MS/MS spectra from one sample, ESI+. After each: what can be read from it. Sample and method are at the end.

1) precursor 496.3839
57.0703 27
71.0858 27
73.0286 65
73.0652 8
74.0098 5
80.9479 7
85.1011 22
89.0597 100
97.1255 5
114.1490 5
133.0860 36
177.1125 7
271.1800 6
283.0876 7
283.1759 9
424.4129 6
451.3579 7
Likely formula C25H50O8 ([M+NH4]+, ion C25H54NO8+). Likely class: Carboxylic acids and derivatives. Estimated probability 0.92. tR 7.6 min.
Candidates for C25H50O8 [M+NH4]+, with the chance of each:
  0.18 CCCCCCCCCCCCOCCOCCOCCOCCOCCOCCOC=O (in silico)
  0.82 none of these
Peak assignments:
  57.0703: C4H9+
  71.0858: C5H11+
  73.0286: C3H5O2+
  73.0652: C4H9O+
  85.1011: C6H13+
  89.0597: C4H9O2+
  133.0860: C6H13O3+
  177.1125: C8H17O4+
  283.1759: C12H27O7+

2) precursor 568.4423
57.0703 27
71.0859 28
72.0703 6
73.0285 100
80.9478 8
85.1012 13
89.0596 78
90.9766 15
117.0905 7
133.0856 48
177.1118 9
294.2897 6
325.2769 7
Likely formula C29H58O9 ([M+NH4]+, ion C29H62NO9+). Likely class: Carboxylic acids and derivatives. Estimated probability 0.97. tR 8.2 min.
Peak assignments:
  57.0703: C4H9+
  71.0859: C5H11+
  73.0285: C3H5O2+
  85.1012: C6H13+
  89.0596: C4H9O2+
  117.0905: C6H13O2+
  133.0856: C6H13O3+
  177.1118: C8H17O4+

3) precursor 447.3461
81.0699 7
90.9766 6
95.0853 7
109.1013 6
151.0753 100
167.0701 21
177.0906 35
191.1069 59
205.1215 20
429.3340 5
Ion formula C28H47O4+; adduct and structure open. Likely class: Prenol lipids. Estimated probability 1.00. tR 6.7 min.
Peak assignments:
  81.0699: C6H9+
  95.0853: C7H11+
  109.1013: C8H13+
  151.0753: C9H11O2+
  167.0701: C9H11O3+
  177.0906: C11H13O2+
  191.1069: C12H15O2+
  205.1215: C13H17O2+

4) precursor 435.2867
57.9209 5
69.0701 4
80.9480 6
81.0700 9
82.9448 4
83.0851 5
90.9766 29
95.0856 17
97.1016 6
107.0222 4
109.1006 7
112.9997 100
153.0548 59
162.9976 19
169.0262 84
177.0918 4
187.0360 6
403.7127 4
Likely formula C22H43O6P ([M+H]+, ion C22H44O6P+). Estimated probability 0.92. tR 7.8 min.
Candidates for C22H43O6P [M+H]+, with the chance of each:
  0.15 CCCCCCCCC=CCCCCCCC=COCC(O)COP(=O)(O)OC (in silico)
  0.85 none of these
Peak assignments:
  69.0701: C5H9+
  81.0700: C6H9+
  83.0851: C6H11+
  95.0856: C7H11+
  97.1016: C7H13+
  109.1006: C8H13+
  112.9997: CH6O4P+
  153.0548: C8H9O3+
  169.0262: C4H10O5P+
  177.0918: C11H13O2+
  187.0360: C4H12O6P+

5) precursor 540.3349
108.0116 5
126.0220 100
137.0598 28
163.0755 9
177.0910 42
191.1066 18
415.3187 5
Ion formula C29H50NO6S+; adduct and structure open. Likely class: Prenol lipids. Estimated probability 0.95. tR 6.4 min.
Candidates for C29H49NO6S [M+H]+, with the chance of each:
  0.14 Cc1cc(O)cc2c1OC(C)(CCCC(C)CCCC(C)CCCC(C)C(=O)NCCS(=O)(=O)O)CC2 (in silico)
  0.86 none of these
Peak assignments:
  108.0116: C2H6NO2S+
  126.0220: C2H8NO3S+
  137.0598: C8H9O2+
  163.0755: C10H11O2+
  177.0910: C11H13O2+
  191.1066: C12H15O2+

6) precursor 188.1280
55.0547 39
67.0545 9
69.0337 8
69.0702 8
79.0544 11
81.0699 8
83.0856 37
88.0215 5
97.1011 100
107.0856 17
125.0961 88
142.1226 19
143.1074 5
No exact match. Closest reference: Azelaic acid, O=C(O)CCCCCCCC(=O)O ([M+H]+ 189.1121), shifted by -0.9840 (+HN -O). Ion C9H18NO3+, neutral C9H17NO3. Probably O replaced by NH (such as acid to amide); the site is not known. The link is tentative. tR 7.1 min.
Peak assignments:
  55.0547: C4H7+
  67.0545: C5H7+
  69.0337: C4H5O+
  69.0702: C5H9+
  79.0544: C6H7+
  81.0699: C6H9+
  83.0856: C6H11+
  97.1011: C7H13+
  107.0856: C8H11+
  125.0961: C8H13O+
  142.1226: C8H16NO+
  143.1074: C8H15O2+

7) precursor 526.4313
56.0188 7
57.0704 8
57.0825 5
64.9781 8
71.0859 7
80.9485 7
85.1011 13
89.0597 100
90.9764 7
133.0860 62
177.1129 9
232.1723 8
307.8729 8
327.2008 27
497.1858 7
Likely formula C27H56O8 ([M+NH4]+, ion C27H60NO8+). Likely class: Organooxygen compounds. Estimated probability 0.95. tR 7.3 min.
Candidates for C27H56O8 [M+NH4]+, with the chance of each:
  0.19 CCCCCCCCCCCCCOCCOCCOCCOCCOCCOCCOCCO
  0.10 CCCCCCCCCCCC(C)OCCOCCOCCOCCOCCOCCOCCO (in silico)
  0.71 none of these
Peak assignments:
  57.0704: C4H9+
  71.0859: C5H11+
  85.1011: C6H13+
  327.2008: C14H31O8+

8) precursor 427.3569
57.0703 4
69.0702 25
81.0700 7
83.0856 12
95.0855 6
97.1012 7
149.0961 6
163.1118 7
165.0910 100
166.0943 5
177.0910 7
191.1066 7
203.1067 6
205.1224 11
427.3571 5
Ion formula C29H47O2+; adduct and structure open. Likely class: Prenol lipids. Estimated probability 0.99. tR 8.0 min.
Peak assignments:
  57.0703: C4H9+
  69.0702: C5H9+
  81.0700: C6H9+
  83.0856: C6H11+
  95.0855: C7H11+
  97.1012: C7H13+
  149.0961: C10H13O+
  163.1118: C11H15O+
  165.0910: C10H13O2+
  177.0910: C11H13O2+
  191.1066: C12H15O2+
  203.1067: C13H15O2+
  205.1224: C13H17O2+
  427.3571: precursor

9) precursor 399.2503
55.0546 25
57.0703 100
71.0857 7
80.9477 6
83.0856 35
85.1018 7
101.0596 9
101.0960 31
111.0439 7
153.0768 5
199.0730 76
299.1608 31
Ion formula C18H40O7P+; adduct and structure open. Likely class: Organic phosphoric acids and derivatives. Estimated probability 1.00. tR 8.2 min.
Peak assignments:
  55.0546: C4H7+
  57.0703: C4H9+
  71.0857: C5H11+
  83.0856: C6H11+
  85.1018: C6H13+
  101.0596: C5H9O2+
  101.0960: C6H13O+
  111.0439: C6H7O2+
  199.0730: C6H16O5P+

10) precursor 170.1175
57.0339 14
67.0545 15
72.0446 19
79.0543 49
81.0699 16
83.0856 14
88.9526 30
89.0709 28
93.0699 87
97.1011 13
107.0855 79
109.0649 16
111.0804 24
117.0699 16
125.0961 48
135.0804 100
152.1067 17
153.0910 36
Ion formula C9H16NO2+; adduct and structure open. Estimated probability 1.00. tR 7.0 min.
Peak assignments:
  57.0339: C3H5O+
  67.0545: C5H7+
  72.0446: C3H6NO+
  79.0543: C6H7+
  81.0699: C6H9+
  83.0856: C6H11+
  93.0699: C7H9+
  97.1011: C7H13+
  107.0855: C8H11+
  109.0649: C7H9O+
  111.0804: C7H11O+
  117.0699: C9H9+
  125.0961: C8H13O+
  135.0804: C9H11O+
  152.1067: C9H14NO+
  153.0910: C9H13O2+

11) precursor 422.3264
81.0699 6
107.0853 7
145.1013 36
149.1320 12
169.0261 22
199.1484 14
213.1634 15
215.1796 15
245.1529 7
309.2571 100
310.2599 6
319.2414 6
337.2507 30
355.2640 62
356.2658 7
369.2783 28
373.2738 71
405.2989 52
Ion formula C25H44NO4+; adduct and structure open. Likely class: Steroids and steroid derivatives. Estimated probability 1.00. tR 6.4 min.
Peak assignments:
  81.0699: C6H9+
  107.0853: C8H11+
  145.1013: C11H13+
  149.1320: C11H17+
  199.1484: C15H19+
  213.1634: C16H21+
  215.1796: C16H23+
  309.2571: C23H33+
  319.2414: C24H31+
  355.2640: C24H35O2+
  369.2783: C25H37O2+
  373.2738: C24H37O3+
  405.2989: C25H41O4+

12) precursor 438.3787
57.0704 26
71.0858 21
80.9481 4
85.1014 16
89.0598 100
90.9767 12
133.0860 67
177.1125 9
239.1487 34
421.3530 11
Likely formula C23H48O6 ([M+NH4]+, ion C23H52NO6+). Likely class: Organooxygen compounds. Estimated probability 0.91. tR 7.4 min.
Candidates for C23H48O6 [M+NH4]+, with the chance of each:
  0.30 2-[2-[2-[2-(2-tridecoxyethoxy)ethoxy]ethoxy]ethoxy]ethanol, CCCCCCCCCCCCCOCCOCCOCCOCCOCCO
  0.07 CCCCCCCCCCCC(C)OCCOCCOCCOCCOCCO (in silico)
  0.63 none of these
Peak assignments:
  57.0704: C4H9+
  71.0858: C5H11+
  85.1014: C6H13+
  239.1487: C10H23O6+
  421.3530: C23H49O6+

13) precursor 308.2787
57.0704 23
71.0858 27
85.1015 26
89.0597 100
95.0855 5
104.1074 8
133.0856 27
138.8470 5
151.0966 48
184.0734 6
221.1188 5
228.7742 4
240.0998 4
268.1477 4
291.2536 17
Likely formula C16H34O4 ([M+NH4]+, ion C16H38NO4+). Likely class: Organooxygen compounds. Estimated probability 0.95. tR 6.3 min.
Candidates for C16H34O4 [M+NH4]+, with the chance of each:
  0.49 2-[2-(2-decoxyethoxy)ethoxy]ethanol, CCCCCCCCCCOCCOCCOCCO
  0.14 2-[2-[2-(8-methylnonoxy)ethoxy]ethoxy]ethanol, CC(C)CCCCCCCOCCOCCOCCO
  0.06 2-[2-[2-(3-methylnonoxy)ethoxy]ethoxy]ethanol, CCCCCCC(C)CCOCCOCCOCCO
  0.04 2-[2-[2-(7-methylnonoxy)ethoxy]ethoxy]ethanol, CCC(C)CCCCCCOCCOCCOCCO
  0.27 none of these
Peak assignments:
  57.0704: C4H9+
  71.0858: C5H11+
  85.1015: C6H13+
  95.0855: C7H11+
  151.0966: C6H15O4+
  291.2536: C16H35O4+

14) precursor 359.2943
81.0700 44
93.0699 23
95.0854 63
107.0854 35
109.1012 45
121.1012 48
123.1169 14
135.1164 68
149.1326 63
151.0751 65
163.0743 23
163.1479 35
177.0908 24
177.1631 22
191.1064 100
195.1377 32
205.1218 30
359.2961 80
Ion formula C24H39O2+; adduct and structure open. Likely class: Steroids and steroid derivatives. Estimated probability 1.00. tR 6.7 min.
Peak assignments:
  81.0700: C6H9+
  93.0699: C7H9+
  95.0854: C7H11+
  107.0854: C8H11+
  109.1012: C8H13+
  121.1012: C9H13+
  123.1169: C9H15+
  135.1164: C10H15+
  149.1326: C11H17+
  151.0751: C9H11O2+
  163.1479: C12H19+
  177.0908: C11H13O2+
  177.1631: C13H21+
  191.1064: C12H15O2+
  195.1377: C12H19O2+
  205.1218: C13H17O2+
  359.2961: precursor

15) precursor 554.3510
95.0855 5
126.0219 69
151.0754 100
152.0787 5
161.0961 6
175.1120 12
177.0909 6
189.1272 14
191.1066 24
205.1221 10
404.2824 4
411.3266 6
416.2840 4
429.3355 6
Likely formula C30H51NO6S ([M+H]+, ion C30H52NO6S+). Likely class: Prenol lipids. Estimated probability 0.96. tR 6.7 min.
Candidates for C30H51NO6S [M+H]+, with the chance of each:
  0.20 Cc1c(O)cc2c(c1C)OC(C)(CCCC(C)CCCC(C)CCCC(C)C(=O)NCCS(=O)(=O)O)CC2 (in silico)
  0.80 none of these
Peak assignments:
  95.0855: C7H11+
  126.0219: C2H8NO3S+
  151.0754: C9H11O2+
  161.0961: C11H13O+
  175.1120: C12H15O+
  177.0909: C11H13O2+
  189.1272: C13H17O+
  191.1066: C12H15O2+
  205.1221: C13H17O2+
  404.2824: C21H42NO4S+
  411.3266: C28H43O2+
  416.2840: C22H42NO4S+
  429.3355: C28H45O3+

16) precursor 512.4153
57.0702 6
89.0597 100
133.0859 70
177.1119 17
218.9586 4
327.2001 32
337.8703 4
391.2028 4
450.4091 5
Likely formula C26H54O8 ([M+NH4]+, ion C26H58NO8+). Likely class: Organooxygen compounds. Estimated probability 0.96. tR 6.9 min.
Candidates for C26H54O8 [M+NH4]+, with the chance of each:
  0.30 Dodecylheptaglycol, CCCCCCCCCCCCOCCOCCOCCOCCOCCOCCOCCO
  0.05 CCCCCCCCCCC(C)OCCOCCOCCOCCOCCOCCOCCO (in silico)
  0.65 none of these
Peak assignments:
  57.0702: C4H9+
  89.0597: C4H9O2+
  133.0859: C6H13O3+
  177.1119: C8H17O4+

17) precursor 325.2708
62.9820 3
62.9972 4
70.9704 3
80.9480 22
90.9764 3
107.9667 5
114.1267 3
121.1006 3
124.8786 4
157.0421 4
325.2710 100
No annotation. tR 7.9 min.

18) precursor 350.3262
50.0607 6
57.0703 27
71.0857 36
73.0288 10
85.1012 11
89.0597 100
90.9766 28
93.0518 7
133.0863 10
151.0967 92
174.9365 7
Likely formula C19H40O4 ([M+NH4]+, ion C19H44NO4+). Likely class: Organooxygen compounds. Estimated probability 0.92. tR 7.5 min.
Candidates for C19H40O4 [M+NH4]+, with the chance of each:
  0.50 2-[2-(2-tridecoxyethoxy)ethoxy]ethanol, CCCCCCCCCCCCCOCCOCCOCCO
  0.09 2-[2-(2-tridecan-2-yloxyethoxy)ethoxy]ethanol, CCCCCCCCCCCC(C)OCCOCCOCCO
  0.41 none of these
Peak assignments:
  57.0703: C4H9+
  71.0857: C5H11+
  73.0288: C3H5O2+
  85.1012: C6H13+
  151.0967: C6H15O4+

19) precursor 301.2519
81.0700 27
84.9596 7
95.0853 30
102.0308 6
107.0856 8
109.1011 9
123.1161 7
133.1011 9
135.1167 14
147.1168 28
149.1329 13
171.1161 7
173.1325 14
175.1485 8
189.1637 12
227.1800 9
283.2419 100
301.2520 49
Ion formula C21H33O+; adduct and structure open. Likely class: Steroids and steroid derivatives. Estimated probability 0.94. tR 6.6 min.
Candidates, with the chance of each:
  0.18 CCC1CCC2C3=CC=C4CC(O)CCC4(C)C3CCC12C as [M+H]+
  0.11 CC=C1CCC2C3CC=C4CC(O)CCC4(C)C3CC(C)C12 as [M+H]+
  0.07 3alpha-hydroxy-5alpha-pregnan-20-one, CC(=O)C1CCC2C3CCC4CC(O)CCC4(C)C3CCC12C as [M+H-H2O]+
  0.04 CC1=C2CC(O)CC(C)C2(C)C2CCC3(C)C=CCC3C2C1 as [M+H]+
  0.60 none of these
Peak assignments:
  81.0700: C6H9+
  95.0853: C7H11+
  107.0856: C8H11+
  109.1011: C8H13+
  123.1161: C9H15+
  133.1011: C10H13+
  135.1167: C10H15+
  147.1168: C11H15+
  149.1329: C11H17+
  171.1161: C13H15+
  173.1325: C13H17+
  175.1485: C13H19+
  189.1637: C14H21+
  227.1800: C17H23+
  283.2419: C21H31+
  301.2520: precursor

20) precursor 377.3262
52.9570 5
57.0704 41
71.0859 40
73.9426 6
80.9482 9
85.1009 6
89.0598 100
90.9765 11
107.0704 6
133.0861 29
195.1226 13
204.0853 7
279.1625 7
Ion formula C21H45O5+; adduct and structure open. Likely class: Organooxygen compounds. Estimated probability 1.00. tR 7.5 min.
Peak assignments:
  57.0704: C4H9+
  71.0859: C5H11+
  85.1009: C6H13+
  107.0704: C4H11O3+
  195.1226: C8H19O5+

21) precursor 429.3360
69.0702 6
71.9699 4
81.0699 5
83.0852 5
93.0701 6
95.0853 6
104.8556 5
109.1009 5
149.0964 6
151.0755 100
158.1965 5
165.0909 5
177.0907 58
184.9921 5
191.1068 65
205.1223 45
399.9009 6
Ion formula C28H45O3+; adduct and structure open. Likely class: Prenol lipids. Estimated probability 0.99. tR 6.7 min.
Peak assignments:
  69.0702: C5H9+
  81.0699: C6H9+
  83.0852: C6H11+
  93.0701: C7H9+
  95.0853: C7H11+
  109.1009: C8H13+
  149.0964: C10H13O+
  151.0755: C9H11O2+
  165.0909: C10H13O2+
  177.0907: C11H13O2+
  191.1068: C12H15O2+
  205.1223: C13H17O2+

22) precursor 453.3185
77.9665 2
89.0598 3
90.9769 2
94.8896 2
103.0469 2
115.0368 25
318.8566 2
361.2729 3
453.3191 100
Likely formula C24H46O6 ([M+Na]+, ion C24H46NaO6+). Estimated probability 0.93. tR 6.5 min.
Peak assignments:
  115.0368: C3H8NaO3+
  361.2729: C23H37O3+
  453.3191: precursor

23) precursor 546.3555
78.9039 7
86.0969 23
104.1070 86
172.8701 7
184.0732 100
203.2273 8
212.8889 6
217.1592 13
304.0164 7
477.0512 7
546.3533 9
[M+H]+ of LPC 20:3, C28H52NO7P (rule-based lipid annotation). The chain is known only by its carbons and double bonds. tR 6.3 min.
Peak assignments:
  86.0969: C5H12N+
  104.1070: C5H14NO+
  184.0732: C5H15NO4P+
  217.1592: C15H21O+
  546.3533: precursor

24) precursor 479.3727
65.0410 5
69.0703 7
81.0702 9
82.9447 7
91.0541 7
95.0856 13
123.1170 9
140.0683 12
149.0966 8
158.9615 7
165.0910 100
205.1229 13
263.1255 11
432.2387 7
Likely formula C29H50O5 ([M+H]+, ion C29H51O5+). Likely class: Prenol lipids. Estimated probability 0.93. tR 7.1 min.
Candidates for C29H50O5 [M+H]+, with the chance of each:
  0.49 Cc1c(C)c2c(c(C)c1O)CCC(C)(CCCC(C)CCCC(C)(O)CCC(O)C(C)(C)O)O2
  0.09 CCC(O)C(O)CCC(C)(O)CCCC(C)CCCC1(C)CCc2c(C)c(O)c(C)c(C)c2O1
  0.07 Cc1c(C)c2c(c(C)c1O)CCC(C)(CCCC(CO)CCCC(CO)CCCC(C)CO)O2
  0.35 none of these
Peak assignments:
  69.0703: C5H9+
  81.0702: C6H9+
  91.0541: C7H7+
  95.0856: C7H11+
  123.1170: C9H15+
  149.0966: C10H13O+
  165.0910: C10H13O2+
  205.1229: C13H17O2+

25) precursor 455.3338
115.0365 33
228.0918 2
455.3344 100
Likely formula C24H48O6 ([M+Na]+, ion C24H48NaO6+). Estimated probability 0.97. tR 7.0 min.
Peak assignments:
  115.0365: C3H8NaO3+
  455.3344: precursor

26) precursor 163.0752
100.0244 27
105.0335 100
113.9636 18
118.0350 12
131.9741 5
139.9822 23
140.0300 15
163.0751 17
Ion formula C10H11O2+; adduct and structure open. Estimated probability 0.94. tR 6.5 min.
Candidates, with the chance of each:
  0.05 3-hydroxypropyl benzoate, O=C(OCCCO)c1ccccc1 as [M+H-H2O]+
  0.05 Benzoylacetone, CC(=O)CC(=O)c1ccccc1 as [M+H]+
  0.04 Allyl benzoate, C=CCOC(=O)c1ccccc1 as [M+H]+
  0.86 none of these
Peak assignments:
  105.0335: C7H5O+
  163.0751: precursor

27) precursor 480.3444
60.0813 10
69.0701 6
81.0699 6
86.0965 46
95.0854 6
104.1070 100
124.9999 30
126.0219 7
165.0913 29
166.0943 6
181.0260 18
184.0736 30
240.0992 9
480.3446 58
Likely formula C24H50NO6P ([M+H]+, ion C24H51NO6P+). Likely class: Glycerophospholipids. Estimated probability 0.92. tR 6.4 min.
Peak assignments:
  60.0813: C3H10N+
  69.0701: C5H9+
  81.0699: C6H9+
  86.0965: C5H12N+
  95.0854: C7H11+
  104.1070: C5H14NO+
  124.9999: C2H6O4P+
  165.0913: C10H13O2+
  181.0260: C5H10O5P+
  184.0736: C5H15NO4P+
  240.0992: C8H19NO5P+
  480.3446: precursor

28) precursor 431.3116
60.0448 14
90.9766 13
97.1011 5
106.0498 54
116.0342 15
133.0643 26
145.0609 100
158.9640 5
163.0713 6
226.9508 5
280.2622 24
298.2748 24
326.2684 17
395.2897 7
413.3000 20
Likely formula C22H42N2O6 ([M+H]+, ion C22H43N2O6+). Likely class: Carboxylic acids and derivatives. Estimated probability 0.98. tR 6.3 min.
Candidates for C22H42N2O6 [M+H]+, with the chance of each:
  0.30 N-3-hydroxy-13-methyl-hexadecanoyl glycyl-serine, CC(C)CCCCCCCCCCCC(O)CC(=O)NCC(=O)NC(CO)C(=O)O
  0.03 CCCCCCCCCCCCCCC(O)CC(=O)NCC(=O)NC(CO)C(=O)O (in silico)
  0.03 CCCC(C)CCCCCCCCCC(O)CC(=O)NCC(=O)NC(CO)C(=O)O
  0.64 none of these
Peak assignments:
  60.0448: C2H6NO+
  97.1011: C7H13+
  106.0498: C3H8NO3+
  116.0342: C4H6NO3+
  133.0643: C9H9O+
  145.0609: C5H9N2O3+
  163.0713: C5H11N2O4+
  298.2748: C18H36NO2+
  326.2684: C19H36NO3+
  395.2897: C22H39N2O4+
  413.3000: C22H41N2O5+

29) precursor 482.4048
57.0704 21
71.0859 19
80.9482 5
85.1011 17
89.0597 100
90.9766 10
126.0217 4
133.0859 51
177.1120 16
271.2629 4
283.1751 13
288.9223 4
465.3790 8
Likely formula C25H52O7 ([M+NH4]+, ion C25H56NO7+). Likely class: Organooxygen compounds. Estimated probability 0.97. tR 7.4 min.
Candidates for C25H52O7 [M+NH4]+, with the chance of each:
  0.30 CCCCCCCCCCCCCOCCOCCOCCOCCOCCOCCO
  0.11 CC(C)CCCCCCCCCCOCCOCCOCCOCCOCCOCCO
  0.59 none of these
Peak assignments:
  57.0704: C4H9+
  71.0859: C5H11+
  85.1011: C6H13+
  283.1751: C12H27O7+
  465.3790: C25H53O7+

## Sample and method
Species: Mus musculus
Mass spectrometer: Q Exactive
Preparation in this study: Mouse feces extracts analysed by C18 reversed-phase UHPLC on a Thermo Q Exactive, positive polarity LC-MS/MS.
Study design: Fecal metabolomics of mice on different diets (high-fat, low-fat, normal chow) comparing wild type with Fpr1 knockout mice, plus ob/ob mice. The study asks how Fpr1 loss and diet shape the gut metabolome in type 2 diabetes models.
Sample metadata: material: feces; medium: high-fat diet
Study: SEED - Fpr1
Keywords: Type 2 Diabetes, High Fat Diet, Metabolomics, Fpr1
